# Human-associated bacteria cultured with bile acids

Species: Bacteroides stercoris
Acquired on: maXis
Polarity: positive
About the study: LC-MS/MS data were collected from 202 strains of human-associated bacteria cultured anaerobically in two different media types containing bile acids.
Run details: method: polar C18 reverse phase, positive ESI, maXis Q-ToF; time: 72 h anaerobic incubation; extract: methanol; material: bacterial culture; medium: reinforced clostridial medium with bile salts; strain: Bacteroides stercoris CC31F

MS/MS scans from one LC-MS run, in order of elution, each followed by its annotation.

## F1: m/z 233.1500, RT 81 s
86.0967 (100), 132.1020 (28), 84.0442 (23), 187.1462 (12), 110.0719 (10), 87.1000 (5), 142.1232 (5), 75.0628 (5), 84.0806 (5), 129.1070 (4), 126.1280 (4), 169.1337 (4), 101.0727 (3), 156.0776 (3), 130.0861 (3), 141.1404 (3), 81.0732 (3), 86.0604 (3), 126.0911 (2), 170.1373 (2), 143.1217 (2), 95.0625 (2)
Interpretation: Likely formula C10H20N2O4 ([M+H]+, ion C10H21N2O4+). Likely class: Carboxylic acids and derivatives.
Chance of each structure for C10H20N2O4 [M+H]+: Threonylleucine, CC(C)CC(NC(=O)C(N)C(C)O)C(=O)O: 0.06 | Thr-Ile, CCC(C)C(NC(=O)C(N)C(C)O)C(=O)O: 0.04 | none of these: 0.90
Peaks: 142.1232 C8H16NO+ (C2H5NO3 lost) | 132.1020 C6H14NO2+ (C4H7NO2 lost) | 126.1280 C8H16N+ (C2H5NO4 lost) | 86.0967 C5H12N+ (C5H9NO4 lost) | 84.0806 C5H10N+ (C5H11NO4 lost) | 84.0442 C4H6NO+ (C6H15NO3 lost)

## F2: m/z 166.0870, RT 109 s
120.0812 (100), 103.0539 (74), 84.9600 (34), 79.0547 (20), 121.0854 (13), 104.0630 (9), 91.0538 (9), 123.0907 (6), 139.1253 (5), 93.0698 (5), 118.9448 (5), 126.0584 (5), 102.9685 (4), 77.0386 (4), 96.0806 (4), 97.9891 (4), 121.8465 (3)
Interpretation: Composition C9H12NO2+; not identified further. Likely class: Carboxylic acids and derivatives.
Peaks: 120.0812 C8H10N+ (CH2O2 lost) | 103.0539 C8H7+ (CH5NO2 lost) | 93.0698 C7H9+ (C2H3NO2 lost) | 91.0538 C7H7+ (C2H5NO2 lost) | 79.0547 C6H7+ (C3H5NO2 lost)

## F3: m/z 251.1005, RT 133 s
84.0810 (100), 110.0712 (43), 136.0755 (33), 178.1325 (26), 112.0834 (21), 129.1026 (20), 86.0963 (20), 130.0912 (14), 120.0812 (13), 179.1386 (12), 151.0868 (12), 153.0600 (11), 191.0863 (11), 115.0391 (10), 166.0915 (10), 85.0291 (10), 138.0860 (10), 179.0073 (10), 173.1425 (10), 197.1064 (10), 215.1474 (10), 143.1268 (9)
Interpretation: Composition C10H16N2NaO4+; not identified further. Another ion of the same compound would help confirm this.
Peaks: 179.0073 C5H4N2NaO4+ (C5H12 lost) | 151.0868 C8H11N2O+ (C2H5NaO3 lost) | 136.0755 C8H10NO+ (C2H6NNaO3 lost) | 129.1026 C6H13N2O+ (C4H3NaO3 lost) | 120.0812 C8H10N+ (C2H6NNaO4 lost) | 115.0391 C5H7O3+ (C5H9N2NaO lost) | 86.0963 C5H12N+ (C5H4NNaO4 lost) | 85.0291 C4H5O2+ (C6H11N2NaO2 lost) | 84.0810 C5H10N+ (C5H6NNaO4 lost)

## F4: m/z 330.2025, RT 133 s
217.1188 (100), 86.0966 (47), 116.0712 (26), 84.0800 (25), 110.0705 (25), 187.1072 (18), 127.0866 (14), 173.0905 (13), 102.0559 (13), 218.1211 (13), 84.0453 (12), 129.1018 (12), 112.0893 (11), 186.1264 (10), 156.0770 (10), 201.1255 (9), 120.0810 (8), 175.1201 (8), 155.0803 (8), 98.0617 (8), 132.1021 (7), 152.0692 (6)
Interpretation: Likely formula C15H27N3O5 ([M+H]+, ion C15H28N3O5+).
Peaks: 217.1188 C9H17N2O4+ (C6H11NO lost) | 187.1072 C8H15N2O3+ (C7H13NO2 lost) | 156.0770 C6H10N3O2+ (C9H18O3 lost) | 132.1021 C6H14NO2+ (C9H14N2O3 lost) | 129.1018 C6H13N2O+ | 127.0866 C6H11N2O+ | 120.0810 C8H10N+ | 116.0712 C5H10NO2+ | 110.0705 C5H8N3+ | 102.0559 C4H8NO2+ | 86.0966 C5H12N+ | 84.0800 C5H10N+ | 84.0453 C4H6NO+

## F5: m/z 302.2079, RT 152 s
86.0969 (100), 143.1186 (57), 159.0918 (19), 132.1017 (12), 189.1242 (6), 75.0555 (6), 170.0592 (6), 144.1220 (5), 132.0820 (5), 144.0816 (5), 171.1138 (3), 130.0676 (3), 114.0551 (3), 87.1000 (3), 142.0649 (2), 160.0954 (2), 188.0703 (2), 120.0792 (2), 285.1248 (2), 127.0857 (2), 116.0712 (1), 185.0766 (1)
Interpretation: Likely formula C14H27N3O4 ([M+H]+, ion C14H28N3O4+).
Chance of each structure for C14H27N3O4 [M+H]+: CC(C)CC(N)C(=O)NCC(=O)NC(CC(C)C)C(=O)O: 0.13 | Leu-Gly-Ile, CCC(C)C(NC(=O)CNC(=O)C(N)CC(C)C)C(=O)O: 0.08 | Ile-Gly-Leu, CCC(C)C(N)C(=O)NCC(=O)NC(CC(C)C)C(=O)O: 0.07 | Ile-Gly-Ile, CCC(C)C(N)C(=O)NCC(=O)NC(C(=O)O)C(C)CC: 0.05 | none of these: 0.67
Peaks: 189.1242 C8H17N2O3+ (C6H11NO lost) | 159.0918 C10H11N2+ (C4H17NO4 lost) | 144.0816 C10H10N+ (C4H18N2O4 lost) | 143.1186 C7H15N2O+ (C7H13NO3 lost) | 132.1017 C6H14NO2+ (C8H14N2O2 lost) | 132.0820 C9H10N+ (C5H18N2O4 lost) | 86.0969 C5H12N+ | 75.0555 C2H7N2O+

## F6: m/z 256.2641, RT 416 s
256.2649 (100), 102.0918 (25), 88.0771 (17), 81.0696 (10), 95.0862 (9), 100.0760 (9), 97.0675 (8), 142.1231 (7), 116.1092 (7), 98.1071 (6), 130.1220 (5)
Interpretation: Likely formula C16H33NO ([M+H]+, ion C16H34NO+). Likely class: Fatty Acyls.
Chance of each structure for C16H33NO [M+H]+: Palmitamide, CCCCCCCCCCCCCCCC(N)=O: 0.31 | none of these: 0.69
Peaks: 256.2649 precursor | 142.1231 C8H16NO+ (C8H18 lost) | 130.1220 C7H16NO+ (C9H18 lost) | 102.0918 C5H12NO+ (C11H22 lost) | 100.0760 C5H10NO+ (C11H24 lost) | 95.0862 C7H11+ (C9H23NO lost) | 81.0696 C6H9+ (C10H25NO lost)
